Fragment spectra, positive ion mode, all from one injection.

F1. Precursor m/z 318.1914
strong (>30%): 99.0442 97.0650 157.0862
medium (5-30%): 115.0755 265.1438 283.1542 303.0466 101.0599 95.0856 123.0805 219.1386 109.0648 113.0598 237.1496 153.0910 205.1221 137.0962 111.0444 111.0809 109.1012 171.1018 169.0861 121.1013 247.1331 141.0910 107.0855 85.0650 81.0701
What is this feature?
Ion formula C15H28NO6+; adduct and structure open. Estimated probability 0.99. RT = 5.9 min.
Peaks: 283.1542 C15H23O5+; 265.1438 C15H21O4+; 247.1331 C15H19O3+; 237.1496 C14H21O3+; 219.1386 C14H19O2+; 205.1221 C13H17O2+; 171.1018 C9H15O3+; 169.0861 C9H13O3+; 157.0862 C8H13O3+; 153.0910 C9H13O2+; 141.0910 C8H13O2+; 137.0962 C9H13O+; 123.0805 C8H11O+; 121.1013 C9H13+; 115.0755 C6H11O2+; 113.0598 C6H9O2+; 111.0809 C7H11O+; 111.0444 C6H7O2+; 109.1012 C8H13+; 109.0648 C7H9O+; 107.0855 C8H11+; 101.0599 C5H9O2+; 99.0442 C5H7O2+; 97.0650 C6H9O+; 95.0856 C7H11+; 85.0650 C5H9O+; 81.0701 C6H9+

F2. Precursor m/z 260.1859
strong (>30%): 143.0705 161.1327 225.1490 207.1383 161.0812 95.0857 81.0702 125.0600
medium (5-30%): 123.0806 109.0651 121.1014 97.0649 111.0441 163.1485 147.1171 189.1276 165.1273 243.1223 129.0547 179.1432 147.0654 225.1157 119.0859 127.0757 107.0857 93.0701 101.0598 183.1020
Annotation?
Ion formula C13H26NO4+; adduct and structure open. Estimated probability 1.00. RT = 5.9 min.
Peaks: 225.1490 C13H21O3+; 207.1383 C13H19O2+; 189.1276 C13H17O+; 183.1020 C10H15O3+; 179.1432 C12H19O+; 165.1273 C11H17O+; 163.1485 C12H19+; 161.1327 C12H17+; 161.0812 C7H13O4+; 147.1171 C11H15+; 147.0654 C6H11O4+; 143.0705 C7H11O3+; 129.0547 C6H9O3+; 127.0757 C7H11O2+; 125.0600 C7H9O2+; 123.0806 C8H11O+; 121.1014 C9H13+; 119.0859 C9H11+; 111.0441 C6H7O2+; 109.0651 C7H9O+; 107.0857 C8H11+; 101.0598 C5H9O2+; 97.0649 C6H9O+; 95.0857 C7H11+; 93.0701 C7H9+; 81.0702 C6H9+

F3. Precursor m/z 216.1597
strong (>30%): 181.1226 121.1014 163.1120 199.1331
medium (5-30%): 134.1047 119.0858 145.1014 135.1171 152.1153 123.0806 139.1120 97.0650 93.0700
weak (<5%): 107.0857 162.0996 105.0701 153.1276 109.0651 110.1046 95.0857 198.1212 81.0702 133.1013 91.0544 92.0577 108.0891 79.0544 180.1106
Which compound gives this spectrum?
Ion C11H22NO3+, likely [M+NH4]+ of C11H18O3; structure open. Estimated probability 0.97. RT = 5.9 min.
Peaks: 199.1331 C11H19O3+; 181.1226 C11H17O2+; 163.1120 C11H15O+; 145.1014 C11H13+; 139.1120 C9H15O+; 135.1171 C10H15+; 123.0806 C8H11O+; 121.1014 C9H13+; 119.0858 C9H11+; 107.0857 C8H11+; 105.0701 C8H9+; 97.0650 C6H9O+; 93.0700 C7H9+
Possible structures for C11H18O3 [M+NH4]+ (probability): 5-(6-oxoheptyl)oxolan-2-one, CC(=O)CCCCCC1CCC(=O)O1: 0.30; undecane-2,5,10-trione, CC(=O)CCCCC(=O)CCC(C)=O: 0.12; CC(=O)CCCCC1OC(=O)CC1C (in silico): 0.04; not listed: 0.54

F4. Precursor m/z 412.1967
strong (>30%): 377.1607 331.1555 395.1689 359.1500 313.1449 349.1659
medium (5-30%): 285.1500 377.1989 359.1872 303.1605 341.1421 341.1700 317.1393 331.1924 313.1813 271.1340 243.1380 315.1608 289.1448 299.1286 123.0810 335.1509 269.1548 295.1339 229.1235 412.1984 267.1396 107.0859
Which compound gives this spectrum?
Ion C20H30NO8+, likely [M+NH4]+ of C20H26O8; structure open. Estimated probability 0.97. RT = 5.9 min.
Peaks: 412.1984 C20H30NO8+ (precursor); 377.1607 C20H25O7+; 359.1500 C20H23O6+; 349.1659 C19H25O6+; 317.1393 C18H21O5+; 313.1449 C19H21O4+; 299.1286 C18H19O4+; 295.1339 C19H19O3+; 289.1448 C17H21O4+; 271.1340 C17H19O3+; 269.1548 C18H21O2+; 243.1380 C16H19O2+; 229.1235 C15H17O2+; 123.0810 C8H11O+; 107.0859 C8H11+

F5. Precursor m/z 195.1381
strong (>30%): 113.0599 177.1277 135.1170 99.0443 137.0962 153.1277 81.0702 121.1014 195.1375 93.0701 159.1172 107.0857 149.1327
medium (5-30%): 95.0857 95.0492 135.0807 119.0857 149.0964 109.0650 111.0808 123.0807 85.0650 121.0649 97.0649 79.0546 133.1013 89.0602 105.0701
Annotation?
Ion formula C12H19O2+; adduct and structure open. Estimated probability 1.00. RT = 5.9 min.
Peaks: 195.1375 C12H19O2+ (precursor); 177.1277 C12H17O+; 159.1172 C12H15+; 153.1277 C10H17O+; 149.1327 C11H17+; 149.0964 C10H13O+; 137.0962 C9H13O+; 135.1170 C10H15+; 135.0807 C9H11O+; 133.1013 C10H13+; 123.0807 C8H11O+; 121.1014 C9H13+; 121.0649 C8H9O+; 119.0857 C9H11+; 113.0599 C6H9O2+; 111.0808 C7H11O+; 109.0650 C7H9O+; 107.0857 C8H11+; 105.0701 C8H9+; 99.0443 C5H7O2+; 97.0649 C6H9O+; 95.0857 C7H11+; 95.0492 C6H7O+; 93.0701 C7H9+; 85.0650 C5H9O+; 81.0702 C6H9+; 79.0546 C6H7+

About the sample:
Source given for the study: environmental samples
Instrument: Q Exactive
Material: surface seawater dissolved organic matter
Extract: solid phase extraction (PPL)
Setting: pier surface seawater
Dataset: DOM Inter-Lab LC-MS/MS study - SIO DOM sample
Tags: DOM, LC-MS/MS, Inter-Lab comparison
